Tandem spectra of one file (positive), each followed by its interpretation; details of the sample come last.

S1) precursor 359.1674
359.1671	100	precursor
287.1463	78	C12H24NaO6+ loss of C3H4O2
215.1253	16	C9H20NaO4+
117.0549	5	C5H9O3+
177.0883	2
341.1392	1
341.1775	1
127.0503	1
107.0858	1
119.0859	1
Interpretation: C15H28NaO8+; most likely C15H28O8 as [M+Na]+. No structure assigned. Likely class: Carboxylic acids and derivatives. Elutes at 360 s.
Candidates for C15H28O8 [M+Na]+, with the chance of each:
C=COCCOCCOCCOCCOCCOCCC(=O)O, p=0.12
none of these, p=0.88

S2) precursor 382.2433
117.0548	100	C5H9O3+
115.0756	58	C6H11O2+
97.0652	14	C6H9O+
131.0703	8	C6H11O3+
347.1490	7
365.1586	5
175.0967	4	C8H15O4+
347.1861	4
319.1543	4
301.1435	3
329.1385	3
329.1753	3
89.0601	2
186.1488	2
301.1800	2
283.1333	2
382.2407	2	precursor
287.1281	2
103.0757	2
273.1489	2
283.1696	2
259.1328	2
Interpretation: C17H36NO8+; most likely C17H32O8 as [M+NH4]+. No structure assigned. Elutes at 361 s.

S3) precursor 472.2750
117.0548	100	C5H9O3+
131.0703	99	C6H11O3+
103.0393	25	C4H7O3+
89.0602	19	C4H9O2+
101.0601	16	C5H9O2+
133.0859	12	C6H13O3+
103.0757	10	C5H11O2+
175.0966	9	C8H15O4+
87.0446	7	C4H7O2+
161.0809	7	C7H13O4+
159.1167	7	C12H15+
115.0756	5	C6H11O2+
145.0858	5	C7H13O3+
147.0650	5	C6H11O4+
117.0912	4	C6H13O2+
141.0910	4
147.1014	4
177.1120	4
472.2686	3
127.0754	3
191.1277	2
109.0650	2
Interpretation: C20H42NO11+; most likely C20H38O11 as [M+NH4]+. No structure assigned. Likely class: Carboxylic acids and derivatives. Elutes at 362 s.
Candidates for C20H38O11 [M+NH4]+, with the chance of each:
CCOC(=O)CCOCCOCCOCCOCCOCCOCCOCC(=O)OC, p=0.17
COC(=O)CCOCCOCCOCCOCCOCCOCCOCCC(=O)OC, p=0.16
CCOC(=O)COCCOCCOCCOCCOCCOCCOCC(=O)OCC, p=0.09
none of these, p=0.58

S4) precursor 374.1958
374.1960	100	precursor
135.0805	54	C9H11O+
102.0554	39	C4H8NO2+
146.0812	32	C6H12NO3+
128.0707	22	C6H10NO2+
267.1379	18	C18H19O2+
328.1907	13	C20H26NO3+ loss of CH2O2
107.0495	7	C7H7O+
100.0761	5	C5H10NO+
321.1692	4	C18H25O5+ loss of C3H3N
339.1800	3
240.1228	3	C12H18NO4+
133.0650	2	C9H9O+
303.1589	2	C18H23O4+ loss of C3H5NO
123.0807	2
339.1409	2
95.0497	2
107.0859	2
173.0956	2
109.0653	2
99.0445	2
261.1484	2
Interpretation: C21H28NO5+; most likely C21H27NO5 as [M+H]+. No structure assigned. Elutes at 370 s.

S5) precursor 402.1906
156.0654	100	C7H10NO3+
135.0804	45	C9H11O+
384.1803	31	C22H26NO5+ loss of H2O
265.1220	19	C18H17O2+
102.0553	13	C4H8NO2+
128.0706	5	C6H10NO2+
241.1219	5	C16H17O2+
117.0548	5	C5H9O3+
402.1870	5	precursor
100.0761	4	C5H10NO+
107.0494	4	C7H7O+
325.1671	4
112.0759	4
103.0393	3
132.0655	3
267.1379	3
356.1855	3
174.0760	2
144.0654	2
157.0735	2
338.1746	2
250.1062	2
Interpretation: C22H28NO6+; most likely C22H27NO6 as [M+H]+. No structure assigned. Elutes at 374 s.

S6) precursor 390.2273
390.2220	100
118.0865	59	C5H12NO2+
135.0805	46	C9H11O+
121.0650	30	C8H9O+
181.1222	28	C11H17O2+
144.1019	24	C7H14NO2+
267.1378	22
162.1124	21	C7H16NO3+
88.0762	14	C4H10NO+
372.2189	12
163.1116	12	C11H15O+
102.0917	7	C5H12NO+
116.1071	7	C6H14NO+
100.0762	7	C5H10NO+
107.0494	6	C7H7O+
106.0867	3	C4H12NO2+
243.1373	3	C16H19O2+
126.0915	3	C7H12NO+
95.0495	3	C6H7O+
123.0806	3	C8H11O+
109.0652	3	C7H9O+
238.1441	2	C13H20NO3+
Interpretation: The ion is C22H32NO5+. Elutes at 375 s.

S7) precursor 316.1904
316.1907	100	precursor
135.0804	56	C9H11O+
88.0762	26	C4H10NO+
267.1389	13	C18H19O2+ loss of CH7NO
107.0495	7	C7H7O+
91.0547	6	C7H7+
281.1384	5
299.1486	3
182.1175	2	C10H16NO2+
235.1329	2	C14H19O3+ loss of C5H7N
263.1643	2	C16H23O3+ loss of C3H3N
133.0648	2	C9H9O+
263.1281	2
221.1170	2
253.1438	2
203.1064	2
231.1374	2
164.1068	2
281.1741	2
95.0496	2
217.1226	1
241.1229	1
Interpretation: C19H26NO3+; most likely C19H25NO3 as [M+H]+. No structure assigned. Likely class: Benzene and substituted derivatives. Elutes at 377 s.
Candidates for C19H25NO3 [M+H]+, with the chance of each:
CNCC(O)COc1ccc(C(C)(C)c2ccc(O)cc2)cc1 (in silico), p=0.21
none of these, p=0.79

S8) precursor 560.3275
117.0549	100	C5H9O3+
101.0602	42	C5H9O2+
131.0704	21	C6H11O3+
103.0394	20	C4H7O3+
89.0603	12	C4H9O2+
161.0809	9	C7H13O4+
133.0860	7	C6H13O3+
87.0446	4	C4H7O2+
103.0758	4
117.0914	3
560.3202	3
145.0859	2
147.0652	2
147.1016	2
175.0964	2
113.0602	2
177.1122	1
115.0760	1
205.1063	1
Interpretation: C24H50NO13+; most likely C24H46O13 as [M+NH4]+. No structure assigned. Likely class: Carboxylic acids and derivatives. Elutes at 380 s.
Candidates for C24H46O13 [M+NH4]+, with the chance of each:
CCOC(=O)CCOCCOCCOCCOCCOCCOCCOCCOCCOCC(=O)OC, p=0.10
COC(=O)CCCOCCOCCOCCOCCOCCOCCOCCOCCOCC(=O)OC (in silico), p=0.04
COC(=O)COCCOCCOCCOCCOCCOCCOCCOCCOCCOCC(C)=O (in silico), p=0.03
none of these, p=0.83

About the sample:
Source given for the study: environmental samples
Instrument: Q Exactive
Preparation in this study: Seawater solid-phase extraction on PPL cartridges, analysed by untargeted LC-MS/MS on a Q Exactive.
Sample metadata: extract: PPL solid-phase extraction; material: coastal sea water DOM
Project: Coastla Survey from Algoa Bay South Africa
